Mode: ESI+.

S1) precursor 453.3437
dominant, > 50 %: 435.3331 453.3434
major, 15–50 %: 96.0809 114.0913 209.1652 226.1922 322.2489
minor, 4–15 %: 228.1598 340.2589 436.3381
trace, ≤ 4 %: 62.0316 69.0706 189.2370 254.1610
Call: Ion formula C24H45N4O4+; adduct and structure open. (p = 0.99). Eluted at 2.9 min.
Peak assignments: 69.0706 = C5H9+; 96.0809 = C6H10N+; 114.0913 = C6H12NO+; 209.1652 = C12H21N2O+; 226.1922 = C12H24N3O+; 228.1598 = C12H22NO3+; 322.2489 = C18H32N3O2+ (loss of C6H13NO2); 340.2589 = C18H34N3O3+ (loss of C6H11NO); 435.3331 = C24H43N4O3+ (loss of H2O); 453.3434 = precursor

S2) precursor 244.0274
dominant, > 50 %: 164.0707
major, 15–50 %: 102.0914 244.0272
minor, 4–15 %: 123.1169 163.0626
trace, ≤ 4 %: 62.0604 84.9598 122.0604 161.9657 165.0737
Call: C9H10NO5S+; most likely C9H9NO5S as [M+H]+. No structure assigned. Likely class: Organic sulfuric acids and derivatives. (p = 0.96). Eluted at 2.1 min.
Ranked candidates for C9H9NO5S [M+H]+: O=C1CCc2cc(OS(=O)(=O)O)ccc2N1 (in silico), p=16%; none of these, p=84%
Peak assignments: 164.0707 = C9H10NO2+ (loss of SO3); 244.0272 = precursor

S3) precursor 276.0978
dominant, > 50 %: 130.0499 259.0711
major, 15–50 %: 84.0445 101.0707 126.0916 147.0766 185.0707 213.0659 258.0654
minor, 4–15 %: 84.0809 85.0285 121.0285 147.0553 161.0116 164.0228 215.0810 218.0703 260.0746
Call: Ion formula C13H14N3O4+; adduct and structure open. Likely class: Carboxylic acids and derivatives. (p = 0.94). Eluted at 0.5 min.
Peak assignments: 84.0445 = C4H6NO+ (loss of C9H8N2O3); 84.0809 = C5H10N+ (loss of C8H4N2O4); 85.0285 = C4H5O2+ (loss of C9H9N3O2); 101.0707 = C4H9N2O+ (loss of C9H5NO3); 121.0285 = C7H5O2+ (loss of C6H9N3O2); 130.0499 = C5H8NO3+ (loss of C8H6N2O); 147.0553 = C8H7N2O+ (loss of C5H7NO3); 185.0707 = C11H9N2O+ (loss of C2H5NO3); 213.0659 = C12H9N2O2+ (loss of CH5NO2); 215.0810 = C12H11N2O2+ (loss of CH3NO2); 259.0711 = C13H11N2O4+ (loss of NH3)
